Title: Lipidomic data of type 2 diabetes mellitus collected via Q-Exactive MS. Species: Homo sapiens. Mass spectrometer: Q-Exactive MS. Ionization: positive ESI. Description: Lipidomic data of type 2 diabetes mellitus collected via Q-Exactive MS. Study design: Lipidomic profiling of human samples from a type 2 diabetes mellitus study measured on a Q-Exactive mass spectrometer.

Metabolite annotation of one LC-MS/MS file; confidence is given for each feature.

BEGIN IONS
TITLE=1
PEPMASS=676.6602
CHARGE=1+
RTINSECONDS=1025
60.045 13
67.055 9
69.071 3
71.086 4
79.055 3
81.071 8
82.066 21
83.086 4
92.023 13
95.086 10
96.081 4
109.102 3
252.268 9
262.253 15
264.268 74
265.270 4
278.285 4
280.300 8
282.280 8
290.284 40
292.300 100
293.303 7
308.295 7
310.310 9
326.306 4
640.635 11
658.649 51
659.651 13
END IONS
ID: [M+H]+ of Cer 44:2;O2, C44H85NO3 (rule-based lipid annotation).
Peaks:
- m/z 60.045 C2H6NO+
- m/z 67.055 C5H7+
- m/z 71.086 C5H11+
- m/z 81.071 C6H9+
- m/z 82.066 C5H8N+
- m/z 95.086 C7H11+
- m/z 262.253 C18H32N+
- m/z 280.300 C19H38N+
- m/z 282.280 C18H36NO+

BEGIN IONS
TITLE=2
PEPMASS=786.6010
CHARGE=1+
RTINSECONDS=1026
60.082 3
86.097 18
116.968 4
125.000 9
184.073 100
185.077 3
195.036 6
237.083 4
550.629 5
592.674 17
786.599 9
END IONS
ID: Lipid: PC 36:2 (C44H84NO8P, [M+H]+).
Peaks:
- m/z 86.097 C5H12N+
- m/z 125.000 C2H6O4P+
- m/z 184.073 C5H15NO4P+
- m/z 550.629 C38H80N+
- m/z 786.599 C44H85NO8P+ (precursor)

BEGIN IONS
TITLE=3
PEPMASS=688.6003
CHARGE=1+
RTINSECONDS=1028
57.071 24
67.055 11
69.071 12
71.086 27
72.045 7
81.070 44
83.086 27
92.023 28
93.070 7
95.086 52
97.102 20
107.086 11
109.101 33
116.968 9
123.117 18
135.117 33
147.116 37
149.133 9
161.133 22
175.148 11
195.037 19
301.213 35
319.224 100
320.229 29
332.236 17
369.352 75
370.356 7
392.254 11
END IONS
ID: CE 20:5, C47H74O2, [M+NH4]+; cholesteryl ester by its class-specific fragments. Double-bond position and branching are not determined.
Peaks:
- m/z 57.071 C4H9+
- m/z 67.055 C5H7+
- m/z 69.071 C5H9+
- m/z 71.086 C5H11+
- m/z 72.045 C3H6NO+
- m/z 81.070 C6H9+
- m/z 83.086 C6H11+
- m/z 93.070 C7H9+
- m/z 95.086 C7H11+
- m/z 97.102 C7H13+
- m/z 107.086 C8H11+
- m/z 109.101 C8H13+
- m/z 123.117 C9H15+
- m/z 135.117 C10H15+
- m/z 147.116 C11H15+
- m/z 149.133 C11H17+
- m/z 161.133 C12H17+
- m/z 175.148 C13H19+
- m/z 369.352 C27H45+

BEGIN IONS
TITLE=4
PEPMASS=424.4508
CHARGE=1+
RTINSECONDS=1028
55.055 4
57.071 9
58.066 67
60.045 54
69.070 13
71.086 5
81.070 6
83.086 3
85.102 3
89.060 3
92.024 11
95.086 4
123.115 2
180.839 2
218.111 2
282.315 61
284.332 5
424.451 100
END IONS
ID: Ion formula C28H58NO+; adduct and structure open.
Peaks:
- m/z 55.055 C4H7+
- m/z 57.071 C4H9+
- m/z 58.066 C3H8N+
- m/z 60.045 C2H6NO+
- m/z 69.070 C5H9+
- m/z 71.086 C5H11+
- m/z 81.070 C6H9+
- m/z 83.086 C6H11+
- m/z 85.102 C6H13+
- m/z 95.086 C7H11+
- m/z 284.332 C19H42N+
- m/z 424.451 C28H58NO+ (precursor)

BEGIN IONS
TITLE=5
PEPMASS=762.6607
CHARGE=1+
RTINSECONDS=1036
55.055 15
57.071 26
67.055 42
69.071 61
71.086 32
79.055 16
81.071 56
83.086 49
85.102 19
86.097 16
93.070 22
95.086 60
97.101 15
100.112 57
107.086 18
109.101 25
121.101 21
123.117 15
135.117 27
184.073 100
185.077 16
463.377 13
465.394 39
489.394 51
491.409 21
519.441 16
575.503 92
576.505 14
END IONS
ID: Formula only (level 4): ion C47H88NO6+; adduct uncertain.
Peaks:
- m/z 55.055 C4H7+
- m/z 57.071 C4H9+
- m/z 67.055 C5H7+
- m/z 69.071 C5H9+
- m/z 71.086 C5H11+
- m/z 79.055 C6H7+
- m/z 81.071 C6H9+
- m/z 83.086 C6H11+
- m/z 85.102 C6H13+
- m/z 86.097 C5H12N+
- m/z 93.070 C7H9+
- m/z 95.086 C7H11+
- m/z 97.101 C7H13+
- m/z 100.112 C6H14N+
- m/z 107.086 C8H11+
- m/z 109.101 C8H13+
- m/z 121.101 C9H13+
- m/z 123.117 C9H15+
- m/z 135.117 C10H15+
- m/z 184.073 C9H12O4+•
- m/z 519.441 C33H59O4+
